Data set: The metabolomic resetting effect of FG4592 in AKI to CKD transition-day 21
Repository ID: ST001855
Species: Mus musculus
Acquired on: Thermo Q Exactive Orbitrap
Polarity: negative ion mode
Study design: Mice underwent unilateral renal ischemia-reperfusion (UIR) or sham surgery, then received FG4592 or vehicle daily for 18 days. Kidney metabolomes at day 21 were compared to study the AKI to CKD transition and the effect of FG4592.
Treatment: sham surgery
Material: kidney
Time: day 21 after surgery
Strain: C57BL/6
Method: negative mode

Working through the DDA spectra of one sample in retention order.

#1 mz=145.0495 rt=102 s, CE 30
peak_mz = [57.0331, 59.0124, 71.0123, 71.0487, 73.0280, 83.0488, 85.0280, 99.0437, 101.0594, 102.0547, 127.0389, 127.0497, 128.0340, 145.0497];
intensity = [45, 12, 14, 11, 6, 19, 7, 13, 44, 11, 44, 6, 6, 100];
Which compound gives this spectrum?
Composition C6H9O4-; not identified further.
Peaks: 57.0331: C3H5O- loss of C3H4O3; 59.0124: C2H3O2- loss of C4H6O2; 71.0123: C3H3O2- loss of C3H6O2; 71.0487: C4H7O- loss of C2H2O3; 73.0280: C3H5O2- loss of C3H4O2; 83.0488: C5H7O- loss of CH2O3; 85.0280: C4H5O2- loss of C2H4O2; 99.0437: C5H7O2- loss of CH2O2; 101.0594: C5H9O2- loss of CO2; 127.0389: C6H7O3- loss of H2O; 145.0497: C6H9O4- precursor

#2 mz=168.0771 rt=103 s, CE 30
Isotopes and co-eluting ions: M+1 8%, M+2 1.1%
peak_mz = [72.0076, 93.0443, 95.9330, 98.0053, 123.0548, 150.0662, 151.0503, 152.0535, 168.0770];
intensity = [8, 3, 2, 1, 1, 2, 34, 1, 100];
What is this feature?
Composition C7H10N3O2-; not identified further.
Peaks: 72.0076: C2H2NO2- loss of C5H8N2; 93.0443: C5H5N2- loss of C2H5NO2; 123.0548: C6H7N2O- loss of CH3NO; 150.0662: C7H8N3O- loss of H2O; 151.0503: C7H7N2O2- loss of NH3; 168.0770: C7H10N3O2- precursor

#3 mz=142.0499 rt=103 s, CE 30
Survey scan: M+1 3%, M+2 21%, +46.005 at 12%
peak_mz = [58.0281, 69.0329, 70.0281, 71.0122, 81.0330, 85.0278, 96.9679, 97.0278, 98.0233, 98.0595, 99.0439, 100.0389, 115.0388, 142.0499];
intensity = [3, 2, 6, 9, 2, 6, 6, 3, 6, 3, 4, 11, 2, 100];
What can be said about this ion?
Composition C6H8NO3-; not identified further. May be an in-source fragment.
Peaks: 58.0281: C2H4NO- loss of C4H4O2; 69.0329: C4H5O- loss of C2H3NO2; 70.0281: C3H4NO- loss of C3H4O2; 71.0122: C3H3O2- loss of C3H5NO; 81.0330: C5H5O- loss of CH3NO2; 85.0278: C4H5O2- loss of C2H3NO; 97.0278: C5H5O2- loss of CH3NO; 98.0233: C4H4NO2- loss of C2H4O; 98.0595: C5H8NO- loss of CO2; 99.0439: C5H7O2- loss of HNCO; 100.0389: C4H6NO2- loss of C2H2O; 115.0388: C5H7O3- loss of HCN; 142.0499: C6H8NO3- precursor

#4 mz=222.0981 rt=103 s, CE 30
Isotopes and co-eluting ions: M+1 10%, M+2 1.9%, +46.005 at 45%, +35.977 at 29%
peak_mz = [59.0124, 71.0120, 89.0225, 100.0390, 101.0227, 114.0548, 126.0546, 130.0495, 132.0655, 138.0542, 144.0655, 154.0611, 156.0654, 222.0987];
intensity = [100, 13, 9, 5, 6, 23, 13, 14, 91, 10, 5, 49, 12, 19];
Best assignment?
C8H16NO6-; most likely C8H17NO6 as [M-H]-. No structure assigned.
Peaks: 59.0124: C2H3O2-; 71.0120: C3H3O2-; 89.0225: C3H5O3-; 100.0390: C4H6NO2-; 101.0227: C4H5O3-; 114.0548: C5H8NO2-; 126.0546: C6H8NO2- loss of C2H8O4; 130.0495: C5H8NO3- loss of C3H8O3; 132.0655: C5H10NO3- loss of C3H6O3; 138.0542: C7H8NO2- loss of CH8O4; 144.0655: C6H10NO3- loss of C2H6O3; 222.0987: C8H16NO6- precursor
Structure candidates for C8H17NO6 [M-H]-, most likely first: N-(1,3,4,5,6-pentahydroxyhexan-2-yl)acetamide, CC(=O)NC(CO)C(O)C(O)C(O)CO, p=15%; O=C(CNCCO)C(O)C(O)C(O)CO (in silico), p=4%; something else, p=81%

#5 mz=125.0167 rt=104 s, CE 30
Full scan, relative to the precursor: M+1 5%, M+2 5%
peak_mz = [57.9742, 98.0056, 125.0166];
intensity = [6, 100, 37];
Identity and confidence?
Composition C5H5N2S-; not identified further.
Peaks: 57.9742: CNS- loss of C4H5N; 98.0056: C4H4NS- loss of HCN; 125.0166: C5H5N2S- precursor

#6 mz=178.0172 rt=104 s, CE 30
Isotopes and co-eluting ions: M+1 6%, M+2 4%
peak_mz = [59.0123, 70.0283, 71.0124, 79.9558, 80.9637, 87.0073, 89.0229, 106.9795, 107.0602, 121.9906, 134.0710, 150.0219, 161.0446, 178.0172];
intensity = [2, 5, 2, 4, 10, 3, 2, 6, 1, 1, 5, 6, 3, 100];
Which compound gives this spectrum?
C5H8NO4S-; most likely C5H9NO4S as [M-H]-. No structure assigned.
Peaks: 59.0123: C2H3O2-; 70.0283: C3H4NO-; 71.0124: C3H3O2-; 80.9637: HO3S- loss of C5H7NO; 87.0073: C3H3O3- loss of C2H5NOS; 89.0229: C3H5O3- loss of C2H3NOS; 106.9795: C2H3O3S- loss of C3H5NO; 121.9906: C2H4NO3S- loss of C3H4O; 150.0219: C4H8NO3S- loss of CO; 178.0172: C5H8NO4S- precursor
Structure candidates for C5H9NO4S [M-H]-, most likely first: O=CC=CNCCS(=O)(=O)O (in silico), p=7%; 2-(prop-2-enoylamino)ethanesulfonic acid, C=CC(=O)NCCS(=O)(=O)O, p=5%; 1-(prop-2-enoylamino)ethanesulfonic acid, C=CC(=O)NC(C)S(=O)(=O)O, p=5%; C=CN(C=O)CCS(=O)(=O)O (in silico), p=4%; something else, p=79%

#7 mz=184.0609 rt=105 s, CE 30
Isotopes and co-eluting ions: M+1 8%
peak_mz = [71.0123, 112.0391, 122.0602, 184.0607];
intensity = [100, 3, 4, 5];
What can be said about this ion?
Composition C8H10NO4-; not identified further.
Peaks: 71.0123: C3H3O2-; 184.0607: C8H10NO4- precursor

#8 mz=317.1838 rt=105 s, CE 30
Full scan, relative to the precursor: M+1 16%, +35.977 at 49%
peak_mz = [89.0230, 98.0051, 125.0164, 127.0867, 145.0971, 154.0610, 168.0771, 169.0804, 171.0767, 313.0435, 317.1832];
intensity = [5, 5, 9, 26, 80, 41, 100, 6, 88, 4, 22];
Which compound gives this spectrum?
Not annotated.
